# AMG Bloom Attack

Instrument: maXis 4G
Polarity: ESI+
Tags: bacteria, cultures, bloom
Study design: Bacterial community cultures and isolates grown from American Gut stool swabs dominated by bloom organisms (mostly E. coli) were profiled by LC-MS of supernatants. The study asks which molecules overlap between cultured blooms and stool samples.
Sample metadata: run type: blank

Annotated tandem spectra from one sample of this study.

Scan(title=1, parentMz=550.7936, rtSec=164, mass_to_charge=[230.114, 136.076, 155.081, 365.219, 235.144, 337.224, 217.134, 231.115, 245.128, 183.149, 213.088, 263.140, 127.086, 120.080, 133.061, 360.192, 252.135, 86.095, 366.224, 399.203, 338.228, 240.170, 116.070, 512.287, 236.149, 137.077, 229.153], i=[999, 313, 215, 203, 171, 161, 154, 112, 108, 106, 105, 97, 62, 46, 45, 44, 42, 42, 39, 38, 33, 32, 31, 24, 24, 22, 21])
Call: No annotation.

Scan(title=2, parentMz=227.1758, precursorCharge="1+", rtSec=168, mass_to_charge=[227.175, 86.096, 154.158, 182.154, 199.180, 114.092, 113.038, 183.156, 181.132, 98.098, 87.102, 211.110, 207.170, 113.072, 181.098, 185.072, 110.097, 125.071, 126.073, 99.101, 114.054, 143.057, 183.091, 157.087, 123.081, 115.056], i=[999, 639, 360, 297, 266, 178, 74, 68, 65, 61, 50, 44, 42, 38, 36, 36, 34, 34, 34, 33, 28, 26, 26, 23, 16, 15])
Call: Ion C12H23N2O2+, likely [M+H]+ of C12H22N2O2; structure open.
Possible structures for C12H22N2O2 [M+H]+ (probability): Cyclo(L-leucyl-leucyl), CC(C)CC1NC(=O)C(CC(C)C)NC1=O (0.51); Cyclo-(Leu-Ile), CCC(C)C1N=C(O)C(CC(C)C)N=C1O (0.04); other (0.45)
Assigned peaks: 227.175: C12H23N2O2+ precursor; 199.180: C11H23N2O+ (CO lost); 182.154: C11H20NO+ (CH3NO lost); 181.132: C10H17N2O+ (C2H6O lost); 154.158: C10H20N+ (C2H3NO2 lost); 125.071: C6H9N2O+; 114.092: C6H12NO+; 114.054: C5H8NO2+; 113.038: C9H5+; 110.097: C7H12N+; 98.098: C6H12N+; 86.096: C5H12N+

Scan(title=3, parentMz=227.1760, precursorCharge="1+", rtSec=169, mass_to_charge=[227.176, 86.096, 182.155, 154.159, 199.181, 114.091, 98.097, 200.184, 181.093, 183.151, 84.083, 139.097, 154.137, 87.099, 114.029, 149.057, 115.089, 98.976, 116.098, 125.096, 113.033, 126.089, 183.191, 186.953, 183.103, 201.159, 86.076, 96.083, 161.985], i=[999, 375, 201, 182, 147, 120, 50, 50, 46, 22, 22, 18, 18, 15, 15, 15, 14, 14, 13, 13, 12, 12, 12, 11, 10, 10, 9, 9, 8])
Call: Ion C12H23N2O2+, likely [M+H]+ of C12H22N2O2; structure open. Class: Carboxylic acids and derivatives.
Possible structures for C12H22N2O2 [M+H]+ (probability): Cyclo(L-leucyl-leucyl), CC(C)CC1NC(=O)C(CC(C)C)NC1=O (0.51); Cyclo-(Leu-Ile), CCC(C)C1N=C(O)C(CC(C)C)N=C1O (0.04); other (0.45)
Assigned peaks: 227.176: C12H23N2O2+ precursor; 199.181: C11H23N2O+ (CO lost); 182.155: C11H20NO+ (CH3NO lost); 154.159: C10H20N+ (C2H3NO2 lost); 114.091: C6H12NO+; 98.097: C6H12N+; 86.096: C5H12N+

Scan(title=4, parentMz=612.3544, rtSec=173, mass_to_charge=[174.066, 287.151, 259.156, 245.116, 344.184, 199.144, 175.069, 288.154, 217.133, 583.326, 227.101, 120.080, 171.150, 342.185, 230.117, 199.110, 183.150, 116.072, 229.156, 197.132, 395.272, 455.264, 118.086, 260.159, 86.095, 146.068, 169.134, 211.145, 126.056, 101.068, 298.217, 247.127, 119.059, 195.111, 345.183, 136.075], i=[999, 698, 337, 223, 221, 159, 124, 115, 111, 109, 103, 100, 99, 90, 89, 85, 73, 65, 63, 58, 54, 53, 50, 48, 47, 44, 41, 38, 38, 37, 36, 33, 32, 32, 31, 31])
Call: Unknown.

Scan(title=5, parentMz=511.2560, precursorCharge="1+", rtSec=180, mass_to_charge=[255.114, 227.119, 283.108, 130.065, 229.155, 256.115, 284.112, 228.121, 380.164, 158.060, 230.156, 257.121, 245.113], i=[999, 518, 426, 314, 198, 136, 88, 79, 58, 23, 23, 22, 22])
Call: Ion C27H35N4O6+, likely [M+H]+ of C27H34N4O6; structure open.
Assigned peaks: 380.164: C26H22NO2+; 283.108: C16H15N2O3+; 229.155: C11H21N2O3+; 227.119: C14H15N2O+; 130.065: C9H8N+

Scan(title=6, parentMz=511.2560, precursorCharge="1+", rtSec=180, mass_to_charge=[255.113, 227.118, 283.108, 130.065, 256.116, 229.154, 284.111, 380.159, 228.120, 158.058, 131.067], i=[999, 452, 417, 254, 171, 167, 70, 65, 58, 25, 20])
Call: Ion C27H35N4O6+, likely [M+H]+ of C27H34N4O6; structure open.
Assigned peaks: 283.108: C16H15N2O3+; 255.113: C15H15N2O2+; 229.154: C11H21N2O3+; 227.118: C14H15N2O+; 130.065: C9H8N+

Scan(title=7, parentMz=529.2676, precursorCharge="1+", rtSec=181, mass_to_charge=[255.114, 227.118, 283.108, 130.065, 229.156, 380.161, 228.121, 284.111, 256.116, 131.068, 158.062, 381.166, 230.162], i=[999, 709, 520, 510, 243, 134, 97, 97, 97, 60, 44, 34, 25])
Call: The ion is C27H37N4O7+. Another ion of the same compound would help confirm this.
Assigned peaks: 227.118: C14H15N2O+; 130.065: C9H8N+

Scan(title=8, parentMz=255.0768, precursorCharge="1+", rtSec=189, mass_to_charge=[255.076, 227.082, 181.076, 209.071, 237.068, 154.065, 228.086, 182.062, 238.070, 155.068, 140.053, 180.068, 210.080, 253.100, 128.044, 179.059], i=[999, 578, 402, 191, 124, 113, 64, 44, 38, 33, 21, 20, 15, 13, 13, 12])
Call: Ion C14H11N2O3+, likely [M+H]+ of C14H10N2O3; structure open.
Possible structures for C14H10N2O3 [M+H]+ (probability): 9H-Pyrido(3,4-b)indole-3-carboxylic acid, 1-acetyl-, CC(=O)c1nc(C(=O)O)cc2c1[nH]c1ccccc12 (0.15); O=C(O)c1cc2c([nH]c3ccccc32)c(C=CO)n1 (in silico) (0.10); other (0.75)
Assigned peaks: 255.076: C14H11N2O3+ precursor; 227.082: C13H11N2O2+ (CO lost); 209.071: C13H9N2O+ (CH2O2 lost); 181.076: C12H9N2+ (C2H2O3 lost); 154.065: C11H8N+

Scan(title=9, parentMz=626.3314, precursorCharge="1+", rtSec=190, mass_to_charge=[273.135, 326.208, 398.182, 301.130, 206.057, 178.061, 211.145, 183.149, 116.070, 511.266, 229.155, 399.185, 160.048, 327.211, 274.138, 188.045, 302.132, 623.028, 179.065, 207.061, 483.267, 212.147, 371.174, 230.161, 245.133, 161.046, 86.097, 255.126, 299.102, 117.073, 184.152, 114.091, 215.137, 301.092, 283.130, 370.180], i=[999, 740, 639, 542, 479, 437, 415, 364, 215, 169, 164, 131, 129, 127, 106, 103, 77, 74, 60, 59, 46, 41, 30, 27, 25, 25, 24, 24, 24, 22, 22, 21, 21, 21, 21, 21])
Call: Ion C31H44N7O7+, likely [M+H]+ of C31H43N7O7; structure open.
Assigned peaks: 398.182: C20H24N5O4+; 229.155: C11H21N2O3+; 211.145: C11H19N2O2+; 188.045: C9H6N3O2+; 183.149: C10H19N2O+; 178.061: C8H8N3O2+; 116.070: C5H10NO2+

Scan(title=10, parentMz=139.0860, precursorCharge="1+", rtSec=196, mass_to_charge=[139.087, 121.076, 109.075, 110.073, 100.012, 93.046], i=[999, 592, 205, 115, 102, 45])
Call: The ion is C7H11N2O+.
Assigned peaks: 139.087: C7H11N2O+ precursor; 121.076: C7H9N2+ (H2O lost); 109.075: C6H9N2+ (CH2O lost); 93.046: C5H5N2+ (C2H6O lost)

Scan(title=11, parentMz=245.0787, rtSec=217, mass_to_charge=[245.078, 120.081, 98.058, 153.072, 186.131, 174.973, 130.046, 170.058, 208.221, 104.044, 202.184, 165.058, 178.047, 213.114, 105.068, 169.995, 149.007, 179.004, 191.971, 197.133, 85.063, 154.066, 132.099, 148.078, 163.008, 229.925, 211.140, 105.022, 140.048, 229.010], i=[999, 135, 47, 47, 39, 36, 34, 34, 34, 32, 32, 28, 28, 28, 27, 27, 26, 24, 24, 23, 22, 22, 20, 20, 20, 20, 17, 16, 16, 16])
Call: No annotation.

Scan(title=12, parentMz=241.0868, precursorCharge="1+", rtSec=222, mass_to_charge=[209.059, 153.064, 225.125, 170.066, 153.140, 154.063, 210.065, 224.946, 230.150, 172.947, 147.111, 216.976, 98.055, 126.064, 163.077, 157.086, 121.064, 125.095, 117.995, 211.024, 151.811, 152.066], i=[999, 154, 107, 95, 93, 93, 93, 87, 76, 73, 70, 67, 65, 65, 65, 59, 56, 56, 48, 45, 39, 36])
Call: Ion C15H13O3+, likely [M+H]+ of C15H12O3; structure open.
Possible structures for C15H12O3 [M+H]+ (probability): Methyl 2-benzoylbenzoate, COC(=O)c1ccccc1C(=O)c1ccccc1 (0.36); methyl 3-methylbenzo[g][1]benzofuran-2-carboxylate, COC(=O)c1oc2c(ccc3ccccc32)c1C (0.14); other (0.50)
Assigned peaks: 209.059: C14H9O2+ (CH4O lost); 121.064: C8H9O+

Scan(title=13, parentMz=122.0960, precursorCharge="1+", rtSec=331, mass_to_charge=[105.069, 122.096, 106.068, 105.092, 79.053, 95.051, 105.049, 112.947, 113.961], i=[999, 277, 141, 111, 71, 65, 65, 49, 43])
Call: The ion is C8H12N+. Class: Benzene and substituted derivatives.
Assigned peaks: 122.096: C8H12N+ precursor; 105.069: C8H9+ (NH3 lost); 79.053: C6H7+ (C2H5N lost)

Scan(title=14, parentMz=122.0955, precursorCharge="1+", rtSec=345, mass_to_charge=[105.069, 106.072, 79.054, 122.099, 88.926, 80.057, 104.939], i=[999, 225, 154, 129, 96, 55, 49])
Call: The ion is C8H12N+. Class: Benzene and substituted derivatives.
Assigned peaks: 105.069: C8H9+ (NH3 lost); 79.054: C6H7+ (C2H5N lost)

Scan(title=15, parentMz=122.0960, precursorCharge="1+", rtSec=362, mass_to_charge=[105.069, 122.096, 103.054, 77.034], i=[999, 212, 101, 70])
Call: The ion is C8H12N+.
Assigned peaks: 122.096: C8H12N+ precursor; 105.069: C8H9+ (NH3 lost)

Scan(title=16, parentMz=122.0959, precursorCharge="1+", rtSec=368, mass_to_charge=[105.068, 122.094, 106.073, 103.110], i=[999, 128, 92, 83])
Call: The ion is C8H12N+.
Assigned peaks: 122.094: C8H12N+ precursor; 105.068: C8H9+ (NH3 lost)

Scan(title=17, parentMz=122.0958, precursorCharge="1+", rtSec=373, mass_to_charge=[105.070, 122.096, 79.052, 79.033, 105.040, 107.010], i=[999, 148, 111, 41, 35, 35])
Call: The ion is C8H12N+.
Assigned peaks: 122.096: C8H12N+ precursor; 105.070: C8H9+ (NH3 lost); 79.052: C6H7+ (C2H5N lost)

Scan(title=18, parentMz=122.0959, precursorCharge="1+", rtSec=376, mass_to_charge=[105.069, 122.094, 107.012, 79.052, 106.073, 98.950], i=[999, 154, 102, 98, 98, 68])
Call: The ion is C8H12N+.
Assigned peaks: 105.069: C8H9+ (NH3 lost)
